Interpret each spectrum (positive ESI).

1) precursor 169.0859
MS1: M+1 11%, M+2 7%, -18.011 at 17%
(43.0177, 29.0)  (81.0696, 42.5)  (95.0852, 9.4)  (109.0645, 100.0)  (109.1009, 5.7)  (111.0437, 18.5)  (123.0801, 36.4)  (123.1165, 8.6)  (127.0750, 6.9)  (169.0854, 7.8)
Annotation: Assigned ions: 123.0801 C8H11O+, 109.0645 C7H9O+, 81.0696 C6H9+, 43.0177 C2H3O+. Ion C9H13O3+, likely [M+H]+ of C9H12O3; structure open. Confidence 0.83. Elutes at 12.5 min. Energy setting: 20.
Chance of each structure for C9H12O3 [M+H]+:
- 3-methyl-2-(3-oxobutyl)-2H-furan-5-one, CC(=O)CCC1OC(=O)C=C1C 0.27
- 3,5-dimethyl-5-(2-oxopropyl)furan-2-one, CC(=O)CC1(C)C=C(C)C(=O)O1 0.14
- CC(=O)CCC1=C(C)COC1=O (in silico) 0.05
- something else 0.54

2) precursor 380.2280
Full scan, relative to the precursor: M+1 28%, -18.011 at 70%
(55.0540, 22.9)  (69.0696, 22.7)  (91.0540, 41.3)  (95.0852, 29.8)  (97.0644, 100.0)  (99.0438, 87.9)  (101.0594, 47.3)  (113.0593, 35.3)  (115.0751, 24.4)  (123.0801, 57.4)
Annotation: Assigned ions: 123.0801 C8H11O+, 99.0438 C5H7O2+, 97.0644 C6H9O+. Ion C17H34NO8+, likely [M+NH4]+ of C17H30O8; structure open. Confidence 0.92. Elutes at 12.5 min. Energy setting: 35.

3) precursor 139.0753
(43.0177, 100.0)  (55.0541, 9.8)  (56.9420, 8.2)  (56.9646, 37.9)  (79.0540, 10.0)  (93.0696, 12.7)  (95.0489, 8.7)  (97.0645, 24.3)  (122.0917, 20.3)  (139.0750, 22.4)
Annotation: Main product ions: 97.0645 C6H9O+, 93.0696 C7H9+, 43.0177 C2H3O+. Ion C8H11O2+, likely [M+H]+ of C8H10O2; structure open. Confidence 0.93. Elutes at 12.6 min. Energy setting: 35.
Chance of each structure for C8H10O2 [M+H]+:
- 3-Acetyl-2,5-dimethylfuran, CC(=O)c1cc(C)oc1C 0.36
- 2-Acetyl-3,5-dimethylfuran, CC(=O)c1oc(C)cc1C 0.04
- 1-(4-methylfuran-2-yl)propan-2-one, CC(=O)Cc1cc(C)co1 0.03
- something else 0.57

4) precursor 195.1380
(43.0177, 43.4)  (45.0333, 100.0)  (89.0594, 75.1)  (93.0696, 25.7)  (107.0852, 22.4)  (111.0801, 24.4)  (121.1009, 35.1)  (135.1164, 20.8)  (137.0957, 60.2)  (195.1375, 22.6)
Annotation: Ion C12H19O2+, likely [M+H]+ of C12H18O2; structure open. Confidence 0.91. Elutes at 12.6 min. Energy setting: 20.

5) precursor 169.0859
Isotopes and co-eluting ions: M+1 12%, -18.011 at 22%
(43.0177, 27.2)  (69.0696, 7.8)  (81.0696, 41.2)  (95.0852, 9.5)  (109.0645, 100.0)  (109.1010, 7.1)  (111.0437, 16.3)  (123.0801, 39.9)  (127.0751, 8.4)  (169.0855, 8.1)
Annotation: Ion C9H13O3+, likely [M+H]+ of C9H12O3; structure open. Confidence 0.83. Elutes at 12.6 min. Energy setting: 20.
Chance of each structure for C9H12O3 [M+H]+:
- 3-methyl-2-(3-oxobutyl)-2H-furan-5-one, CC(=O)CCC1OC(=O)C=C1C 0.27
- 3,5-dimethyl-5-(2-oxopropyl)furan-2-one, CC(=O)CC1(C)C=C(C)C(=O)O1 0.14
- CC(=O)CCC1=C(C)COC1=O (in silico) 0.05
- something else 0.54

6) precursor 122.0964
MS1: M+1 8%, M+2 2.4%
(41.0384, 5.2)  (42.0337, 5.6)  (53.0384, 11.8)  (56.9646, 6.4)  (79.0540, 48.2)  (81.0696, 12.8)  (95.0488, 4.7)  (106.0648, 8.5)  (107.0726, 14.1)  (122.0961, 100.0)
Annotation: Ion C8H12N+, likely [M+H]+ of C8H11N; structure open. Confidence 0.98. Elutes at 12.6 min. Energy setting: 45.
Chance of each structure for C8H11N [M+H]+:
- 2,4,6-Trimethylpyridine, Cc1cc(C)nc(C)c1 0.57
- 2,3,6-trimethylpyridine, Cc1ccc(C)c(C)n1 0.05
- something else 0.38

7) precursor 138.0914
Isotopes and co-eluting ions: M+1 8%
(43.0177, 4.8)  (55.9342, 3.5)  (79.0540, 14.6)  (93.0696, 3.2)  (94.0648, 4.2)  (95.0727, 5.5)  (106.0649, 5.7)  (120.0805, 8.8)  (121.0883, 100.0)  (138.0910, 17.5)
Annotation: Ion formula C8H12NO+; adduct and structure open. Confidence 1.00. Elutes at 12.6 min. Energy setting: 45.
Chance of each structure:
- 2,4,6-Trimethylpyridine 1-oxide, Cc1cc(C)[n+]([O-])c(C)c1 as [M+H]+ 0.17
- 1-hydroxy-2,3,6-trimethylpyridin-1-ium, Cc1ccc(C)[n+](O)c1C as [M]+ 0.06
- something else 0.77

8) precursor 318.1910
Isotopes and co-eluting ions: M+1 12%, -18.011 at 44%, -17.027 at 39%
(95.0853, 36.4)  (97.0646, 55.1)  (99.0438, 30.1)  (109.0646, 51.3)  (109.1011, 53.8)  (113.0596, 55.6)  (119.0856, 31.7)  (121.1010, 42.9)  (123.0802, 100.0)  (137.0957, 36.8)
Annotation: Ion formula C15H28NO6+; adduct and structure open. Confidence 1.00. Elutes at 12.6 min. Energy setting: 35.

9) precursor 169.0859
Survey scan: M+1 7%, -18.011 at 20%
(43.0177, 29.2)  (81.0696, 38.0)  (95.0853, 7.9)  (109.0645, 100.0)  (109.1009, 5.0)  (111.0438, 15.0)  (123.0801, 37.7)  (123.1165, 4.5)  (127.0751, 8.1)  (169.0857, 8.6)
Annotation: Main product ions: 123.0801 C8H11O+, 109.0645 C7H9O+, 81.0696 C6H9+. Ion C9H13O3+, likely [M+H]+ of C9H12O3; structure open. Confidence 0.83. Elutes at 12.7 min. Energy setting: 20.
Chance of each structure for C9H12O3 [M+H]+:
- 3-methyl-2-(3-oxobutyl)-2H-furan-5-one, CC(=O)CCC1OC(=O)C=C1C 0.27
- 3,5-dimethyl-5-(2-oxopropyl)furan-2-one, CC(=O)CC1(C)C=C(C)C(=O)O1 0.14
- CC(=O)CCC1=C(C)COC1=O (in silico) 0.05
- something else 0.54

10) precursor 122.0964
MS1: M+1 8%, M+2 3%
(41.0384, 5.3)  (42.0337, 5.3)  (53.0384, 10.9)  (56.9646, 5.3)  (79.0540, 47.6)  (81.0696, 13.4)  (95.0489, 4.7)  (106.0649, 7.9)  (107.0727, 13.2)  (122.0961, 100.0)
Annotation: Fragments: 81.0696 C6H9+, 79.0540 C6H7+, 53.0384 C4H5+. Ion C8H12N+, likely [M+H]+ of C8H11N; structure open. Likely class: Pyridines and derivatives. Confidence 0.98. Elutes at 12.7 min. Energy setting: 45.
Chance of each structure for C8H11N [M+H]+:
- 2,4,6-Trimethylpyridine, Cc1cc(C)nc(C)c1 0.57
- 2,3,6-trimethylpyridine, Cc1ccc(C)c(C)n1 0.05
- something else 0.38

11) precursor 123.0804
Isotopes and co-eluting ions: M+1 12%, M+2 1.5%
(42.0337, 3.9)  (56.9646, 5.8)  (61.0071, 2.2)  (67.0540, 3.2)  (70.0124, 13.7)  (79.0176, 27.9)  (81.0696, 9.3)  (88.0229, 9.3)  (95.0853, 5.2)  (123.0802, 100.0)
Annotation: Ion C8H11O+, likely [M+H]+ of C8H10O; structure open. Confidence 0.96. Elutes at 12.7 min. Energy setting: 20.

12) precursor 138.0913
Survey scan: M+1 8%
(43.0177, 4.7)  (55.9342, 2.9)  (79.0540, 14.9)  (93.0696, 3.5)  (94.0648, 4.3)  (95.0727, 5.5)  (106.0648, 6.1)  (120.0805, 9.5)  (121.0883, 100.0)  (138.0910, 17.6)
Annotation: Ion formula C8H12NO+; adduct and structure open. Confidence 1.00. Elutes at 12.7 min. Energy setting: 45.
Chance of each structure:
- 2,4,6-Trimethylpyridine 1-oxide, Cc1cc(C)[n+]([O-])c(C)c1 as [M+H]+ 0.17
- 1-hydroxy-2,3,6-trimethylpyridin-1-ium, Cc1ccc(C)[n+](O)c1C as [M]+ 0.06
- something else 0.77

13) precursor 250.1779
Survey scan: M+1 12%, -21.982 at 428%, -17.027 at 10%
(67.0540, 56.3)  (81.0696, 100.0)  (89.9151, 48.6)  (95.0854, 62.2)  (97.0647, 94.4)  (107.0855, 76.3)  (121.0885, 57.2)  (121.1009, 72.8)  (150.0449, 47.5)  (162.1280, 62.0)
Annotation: Ion formula C13H25NNaO2+; adduct and structure open. Another ion of the same compound would help confirm this. Confidence 0.91. Elutes at 12.7 min. Energy setting: 35.

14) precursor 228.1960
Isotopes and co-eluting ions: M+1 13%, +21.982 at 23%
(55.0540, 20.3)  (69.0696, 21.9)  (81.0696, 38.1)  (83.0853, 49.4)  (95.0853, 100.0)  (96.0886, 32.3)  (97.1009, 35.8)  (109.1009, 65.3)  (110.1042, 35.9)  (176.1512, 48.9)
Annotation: Ion formula C13H26NO2+; adduct and structure open. Confidence 0.93. Elutes at 12.8 min. Energy setting: 20.
Chance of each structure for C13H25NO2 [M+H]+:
- 1-(heptan-2-ylamino)cyclopentane-1-carboxylic acid, CCCCCC(C)NC1(C(=O)O)CCCC1 0.18
- something else 0.82

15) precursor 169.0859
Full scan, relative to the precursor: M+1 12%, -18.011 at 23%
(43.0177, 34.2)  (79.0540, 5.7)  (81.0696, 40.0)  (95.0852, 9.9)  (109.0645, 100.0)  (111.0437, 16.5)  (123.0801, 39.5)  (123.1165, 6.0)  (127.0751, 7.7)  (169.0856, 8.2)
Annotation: Ion C9H13O3+, likely [M+H]+ of C9H12O3; structure open. Confidence 0.83. Elutes at 12.8 min. Energy setting: 20.
Chance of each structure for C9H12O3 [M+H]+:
- 3-methyl-2-(3-oxobutyl)-2H-furan-5-one, CC(=O)CCC1OC(=O)C=C1C 0.27
- 3,5-dimethyl-5-(2-oxopropyl)furan-2-one, CC(=O)CC1(C)C=C(C)C(=O)O1 0.14
- CC(=O)CCC1=C(C)COC1=O (in silico) 0.05
- something else 0.54

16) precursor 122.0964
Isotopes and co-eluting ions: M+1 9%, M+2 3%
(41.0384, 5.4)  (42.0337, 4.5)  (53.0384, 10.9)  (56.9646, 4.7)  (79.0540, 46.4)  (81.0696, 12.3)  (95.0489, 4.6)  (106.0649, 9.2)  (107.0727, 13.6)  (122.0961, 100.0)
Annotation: Ion C8H12N+, likely [M+H]+ of C8H11N; structure open. Likely class: Pyridines and derivatives. Confidence 0.98. Elutes at 12.8 min. Energy setting: 45.
Chance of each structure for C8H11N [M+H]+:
- 2,4,6-Trimethylpyridine, Cc1cc(C)nc(C)c1 0.57
- 2,3,6-trimethylpyridine, Cc1ccc(C)c(C)n1 0.05
- something else 0.38

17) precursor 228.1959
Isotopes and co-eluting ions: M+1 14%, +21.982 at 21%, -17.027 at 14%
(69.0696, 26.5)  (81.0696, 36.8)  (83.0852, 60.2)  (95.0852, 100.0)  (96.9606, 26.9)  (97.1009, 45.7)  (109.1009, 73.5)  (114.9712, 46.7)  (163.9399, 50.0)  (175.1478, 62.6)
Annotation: Ion formula C13H26NO2+; adduct and structure open. Confidence 1.00. Elutes at 12.8 min. Energy setting: 20.

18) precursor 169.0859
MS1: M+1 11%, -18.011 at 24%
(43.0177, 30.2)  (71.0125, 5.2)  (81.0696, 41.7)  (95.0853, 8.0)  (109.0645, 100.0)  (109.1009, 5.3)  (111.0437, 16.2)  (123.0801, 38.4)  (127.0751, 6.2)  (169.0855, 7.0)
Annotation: Fragments: 123.0801 C8H11O+, 109.0645 C7H9O+, 81.0696 C6H9+, 43.0177 C2H3O+. Ion C9H13O3+, likely [M+H]+ of C9H12O3; structure open. Confidence 0.83. Elutes at 12.9 min. Energy setting: 20.
Chance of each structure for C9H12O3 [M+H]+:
- 3-methyl-2-(3-oxobutyl)-2H-furan-5-one, CC(=O)CCC1OC(=O)C=C1C 0.27
- 3,5-dimethyl-5-(2-oxopropyl)furan-2-one, CC(=O)CC1(C)C=C(C)C(=O)O1 0.14
- CC(=O)CCC1=C(C)COC1=O (in silico) 0.05
- something else 0.54

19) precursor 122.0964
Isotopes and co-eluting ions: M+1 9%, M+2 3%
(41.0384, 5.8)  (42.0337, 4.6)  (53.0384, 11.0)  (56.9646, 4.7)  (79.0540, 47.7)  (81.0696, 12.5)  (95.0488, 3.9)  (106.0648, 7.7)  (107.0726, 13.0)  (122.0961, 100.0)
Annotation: Ion C8H12N+, likely [M+H]+ of C8H11N; structure open. Likely class: Pyridines and derivatives. Confidence 0.98. Elutes at 12.9 min. Energy setting: 45.
Chance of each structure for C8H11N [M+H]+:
- 2,4,6-Trimethylpyridine, Cc1cc(C)nc(C)c1 0.57
- 2,3,6-trimethylpyridine, Cc1ccc(C)c(C)n1 0.05
- something else 0.38

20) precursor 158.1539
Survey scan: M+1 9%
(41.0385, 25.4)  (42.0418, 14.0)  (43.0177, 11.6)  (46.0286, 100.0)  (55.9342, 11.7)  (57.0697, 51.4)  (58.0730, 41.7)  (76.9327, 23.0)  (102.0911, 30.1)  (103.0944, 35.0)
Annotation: Ion C9H20NO+, likely [M+H]+ of C9H19NO; structure open. Confidence 0.97. Elutes at 12.9 min. Energy setting: 35.

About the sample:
Sample origin: Homo sapiens
Mass spectrometer: Thermo Orbitrap Fusion Lumos Tribrid
This injection: method: reversed-phase positive mode; health: leukemia, short-term responder to CD19 CAR T therapy; material: CAR-T cells; treatment: untreated control; outcome: Short term responders
Study: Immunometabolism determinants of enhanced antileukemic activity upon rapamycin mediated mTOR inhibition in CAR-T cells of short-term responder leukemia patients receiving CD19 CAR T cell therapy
